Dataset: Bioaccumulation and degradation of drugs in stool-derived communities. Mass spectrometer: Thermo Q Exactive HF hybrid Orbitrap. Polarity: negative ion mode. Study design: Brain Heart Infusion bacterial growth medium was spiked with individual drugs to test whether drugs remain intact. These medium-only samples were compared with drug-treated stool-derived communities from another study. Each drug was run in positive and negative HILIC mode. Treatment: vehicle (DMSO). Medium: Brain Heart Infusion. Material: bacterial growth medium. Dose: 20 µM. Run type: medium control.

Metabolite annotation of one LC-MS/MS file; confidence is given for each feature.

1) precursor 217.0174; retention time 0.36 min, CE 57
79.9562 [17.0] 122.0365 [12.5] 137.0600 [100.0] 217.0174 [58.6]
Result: Likely formula C8H10O5S ([M-H]-, ion C8H9O5S-). Likely class: Organic sulfuric acids and derivatives.
Annotated peaks: 217.0174 = C8H9O5S- (precursor) | 137.0600 = C8H9O2-
Candidates for C8H10O5S [M-H]-, with the chance of each: 2-methoxy-4-methylphenol sulfate, COc1cc(C)ccc1OS(=O)(=O)O: 0.39 | other: 0.61

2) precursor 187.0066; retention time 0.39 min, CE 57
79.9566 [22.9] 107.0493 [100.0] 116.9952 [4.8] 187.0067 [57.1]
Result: Likely formula C7H8O4S ([M-H]-, ion C7H7O4S-). Likely class: Organic sulfuric acids and derivatives.
Annotated peaks: 187.0067 = C7H7O4S- (precursor) | 107.0493 = C7H7O-
Candidates for C7H8O4S [M-H]-, with the chance of each: p-Cresol sulfate, Cc1ccc(OS(=O)(=O)O)cc1: 0.31 | (3-methylphenyl) hydrogen sulfate, Cc1cccc(OS(=O)(=O)O)c1: 0.10 | o-cresol sulfate, Cc1ccccc1OS(=O)(=O)O: 0.08 | other: 0.51

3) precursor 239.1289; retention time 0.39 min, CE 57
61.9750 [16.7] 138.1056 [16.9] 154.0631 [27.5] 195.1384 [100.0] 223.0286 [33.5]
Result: Ion formula C13H19O4-; adduct and structure open.
Annotated peaks: 195.1384 = C12H19O2-

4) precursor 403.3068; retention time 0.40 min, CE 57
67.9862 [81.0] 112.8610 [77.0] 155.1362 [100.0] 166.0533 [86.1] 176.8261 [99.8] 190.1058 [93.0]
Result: No confident match or formula.

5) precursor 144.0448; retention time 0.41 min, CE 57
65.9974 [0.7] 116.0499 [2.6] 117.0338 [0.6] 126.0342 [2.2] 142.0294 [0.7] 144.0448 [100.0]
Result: Likely formula C9H7NO ([M-H]-, ion C9H6NO-).
Annotated peaks: 144.0448 = C9H6NO- (precursor) | 117.0338 = C8H5O- | 116.0499 = C8H6N- | 65.9974 = C3NO-

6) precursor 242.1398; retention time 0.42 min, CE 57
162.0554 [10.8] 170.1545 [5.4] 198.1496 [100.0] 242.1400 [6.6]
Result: Ion formula probably C12H20NO4-.
Annotated peaks: 242.1400 = C12H20NO4- (precursor) | 198.1496 = C11H20NO2- | 170.1545 = C10H20NO- | 162.0554 = C9H8NO2-

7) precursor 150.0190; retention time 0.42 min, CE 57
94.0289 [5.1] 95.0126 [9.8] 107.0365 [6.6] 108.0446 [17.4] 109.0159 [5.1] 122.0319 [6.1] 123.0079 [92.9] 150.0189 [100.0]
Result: Ion formula probably C7H4NO3-.
Annotated peaks: 150.0189 = C7H4NO3- (precursor) | 95.0126 = C5H3O2- | 94.0289 = C5H4NO-
Candidates for C7H5NO3 [M-H]-, with the chance of each: N-(3,6-dioxocyclohexa-1,4-dien-1-yl)formamide, O=CNC1=CC(=O)C=CC1=O: 0.07 | 1,3-benzoxazole-4,7-diol, Oc1ccc(O)c2ocnc12: 0.06 | O=CNC1=CC(=O)C(=O)C=C1 (in silico): 0.05 | 1,3-benzoxazole-6,7-diol, Oc1ccc2ncoc2c1O: 0.03 | other: 0.79

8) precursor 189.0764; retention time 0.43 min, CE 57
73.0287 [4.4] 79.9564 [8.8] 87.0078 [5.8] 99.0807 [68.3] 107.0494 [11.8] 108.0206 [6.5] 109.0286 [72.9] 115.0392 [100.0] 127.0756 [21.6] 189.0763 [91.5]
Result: Ion formula C8H13O5-; adduct and structure open.
Annotated peaks: 189.0763 = C8H13O5- (precursor) | 127.0756 = C7H11O2- | 115.0392 = C5H7O3- | 109.0286 = C6H5O2- | 107.0494 = C7H7O- | 99.0807 = C6H11O- | 87.0078 = C3H3O3- | 73.0287 = C3H5O2-

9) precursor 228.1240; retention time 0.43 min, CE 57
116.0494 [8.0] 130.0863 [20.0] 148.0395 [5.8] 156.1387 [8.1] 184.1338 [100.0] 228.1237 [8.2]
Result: Likely formula C11H19NO4 ([M-H]-, ion C11H18NO4-).
Annotated peaks: 228.1237 = C11H18NO4- (precursor) | 184.1338 = C10H18NO2- | 156.1387 = C9H18NO- | 148.0395 = C8H6NO2- | 130.0863 = C6H12NO2- | 116.0494 = C8H6N-

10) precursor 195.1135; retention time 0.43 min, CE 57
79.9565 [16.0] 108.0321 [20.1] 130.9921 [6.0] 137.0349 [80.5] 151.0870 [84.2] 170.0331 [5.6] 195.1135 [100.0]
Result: Likely formula C10H16N2O2 ([M-H]-, ion C10H15N2O2-).
Annotated peaks: 195.1135 = C10H15N2O2- (precursor) | 151.0870 = C8H11N2O- | 137.0349 = C6H5N2O2-
Candidates for C10H16N2O2 [M-H]-, with the chance of each: CC(C)Cc1ncc(C(C)O)[nH]c1=O (in silico): 0.13 | CCC(C)c1ncc(C(C)O)[nH]c1=O (in silico): 0.05 | CC(C)Cc1cnc(C(C)O)c(=O)[nH]1 (in silico): 0.04 | other: 0.78

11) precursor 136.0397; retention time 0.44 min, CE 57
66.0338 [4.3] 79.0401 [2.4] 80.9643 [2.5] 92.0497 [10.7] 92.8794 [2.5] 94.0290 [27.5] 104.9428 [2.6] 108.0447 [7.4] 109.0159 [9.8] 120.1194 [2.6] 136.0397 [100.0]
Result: Likely formula C7H7NO2 ([M-H]-, ion C7H6NO2-).
Annotated peaks: 136.0397 = C7H6NO2- (precursor) | 108.0447 = C6H6NO- | 94.0290 = C5H4NO- | 92.0497 = C6H6N- | 66.0338 = C4H4N-

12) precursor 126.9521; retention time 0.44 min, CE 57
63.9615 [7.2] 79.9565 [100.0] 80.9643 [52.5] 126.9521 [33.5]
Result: Likely formula CH4O3S2 ([M-H]-, ion CH3O3S2-).
Annotated peaks: 126.9521 = CH3O3S2- (precursor) | 80.9643 = HO3S-
Candidates for CH4O3S2 [M-H]-, with the chance of each: sulfanylmethanesulfonic acid, O=S(=O)(O)CS: 0.38 | sulfosulfanylmethane, CSS(=O)(=O)O: 0.37 | other: 0.25

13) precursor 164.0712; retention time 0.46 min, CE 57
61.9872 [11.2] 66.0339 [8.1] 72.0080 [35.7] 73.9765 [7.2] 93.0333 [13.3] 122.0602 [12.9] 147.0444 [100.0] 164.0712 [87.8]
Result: Ion formula C9H10NO2-; adduct and structure open.
Annotated peaks: 164.0712 = C9H10NO2- (precursor) | 147.0444 = C9H7O2- | 122.0602 = C7H8NO- | 93.0333 = C6H5O- | 72.0080 = C2H2NO2- | 66.0339 = C4H4N-

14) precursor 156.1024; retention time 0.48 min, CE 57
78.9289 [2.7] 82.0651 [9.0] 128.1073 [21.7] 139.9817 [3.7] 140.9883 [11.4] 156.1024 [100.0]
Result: Ion formula C8H14NO2-; adduct and structure open.
Annotated peaks: 156.1024 = C8H14NO2- (precursor) | 128.1073 = C7H14NO- | 82.0651 = C5H8N-

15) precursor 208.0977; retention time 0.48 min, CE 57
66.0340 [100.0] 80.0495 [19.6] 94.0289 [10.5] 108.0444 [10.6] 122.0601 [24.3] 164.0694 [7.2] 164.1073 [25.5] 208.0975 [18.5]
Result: Likely formula C11H15NO3 ([M-H]-, ion C11H14NO3-).
Annotated peaks: 208.0975 = C11H14NO3- (precursor) | 164.1073 = C10H14NO- | 164.0694 = C9H10NO2- | 122.0601 = C7H8NO- | 108.0444 = C6H6NO- | 94.0289 = C5H4NO- | 80.0495 = C5H6N- | 66.0340 = C4H4N-

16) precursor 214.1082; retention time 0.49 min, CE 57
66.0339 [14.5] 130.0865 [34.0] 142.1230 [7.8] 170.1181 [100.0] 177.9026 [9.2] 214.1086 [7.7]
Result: Likely formula C10H17NO4 ([M-H]-, ion C10H16NO4-).
Annotated peaks: 214.1086 = C10H16NO4- (precursor) | 170.1181 = C9H16NO2- | 142.1230 = C8H16NO- | 130.0865 = C6H12NO2- | 66.0339 = C4H4N-
Candidates for C10H17NO4 [M-H]-, with the chance of each: 4-methyl-2-(2-oxobutanoylamino)pentanoic acid, CCC(=O)C(=O)NC(CC(C)C)C(=O)O: 0.24 | Dihydrokainic acid, CC(C)C1CNC(C(=O)O)C1CC(=O)O: 0.04 | 4-methyl-2-(4-oxobutanoylamino)pentanoic acid, CC(C)CC(NC(=O)CCC=O)C(=O)O: 0.04 | CCC(=O)C(=O)NC(C(=O)O)C(C)CC (in silico): 0.03 | other: 0.65

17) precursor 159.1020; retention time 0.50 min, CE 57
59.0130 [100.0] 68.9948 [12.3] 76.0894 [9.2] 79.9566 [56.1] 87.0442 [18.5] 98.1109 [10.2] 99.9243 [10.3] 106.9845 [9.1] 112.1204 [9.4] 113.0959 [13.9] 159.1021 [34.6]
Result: Ion formula C8H15O3-; adduct and structure open.
Annotated peaks: 159.1021 = C8H15O3- (precursor) | 113.0959 = C7H13O- | 87.0442 = C4H7O2- | 59.0130 = C2H3O2-

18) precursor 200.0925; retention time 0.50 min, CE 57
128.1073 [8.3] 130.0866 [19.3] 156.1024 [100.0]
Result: Likely formula C9H15NO4 ([M-H]-, ion C9H14NO4-).
Annotated peaks: 156.1024 = C8H14NO2- | 130.0866 = C6H12NO2- | 128.1073 = C7H14NO-
Candidates for C9H15NO4 [M-H]-, with the chance of each: 4-methyl-2-(2-oxopropanoylamino)pentanoic acid, CC(=O)C(=O)NC(CC(C)C)C(=O)O: 0.10 | other: 0.90

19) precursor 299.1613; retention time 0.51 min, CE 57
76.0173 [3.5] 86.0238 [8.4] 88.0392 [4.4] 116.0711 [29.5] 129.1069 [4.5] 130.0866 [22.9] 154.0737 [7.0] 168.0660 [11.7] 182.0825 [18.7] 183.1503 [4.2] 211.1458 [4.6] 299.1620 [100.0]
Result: Ion formula C14H23N2O5-; adduct and structure open.
Annotated peaks: 299.1620 = C14H23N2O5- (precursor) | 211.1458 = C11H19N2O2- | 183.1503 = C10H19N2O- | 182.0825 = C9H12NO3- | 168.0660 = C8H10NO3- | 130.0866 = C6H12NO2- | 116.0711 = C5H10NO2- | 88.0392 = C3H6NO2- | 86.0238 = C3H4NO2-

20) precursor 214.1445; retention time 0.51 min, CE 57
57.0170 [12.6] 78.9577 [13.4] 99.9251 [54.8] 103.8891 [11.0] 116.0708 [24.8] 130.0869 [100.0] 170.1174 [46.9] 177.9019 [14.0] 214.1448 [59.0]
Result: Likely formula C11H21NO3 ([M-H]-, ion C11H20NO3-). Likely class: Carboxylic acids and derivatives.
Annotated peaks: 214.1448 = C11H20NO3- (precursor) | 170.1174 = C9H16NO2- | 130.0869 = C6H12NO2- | 116.0708 = C5H10NO2-
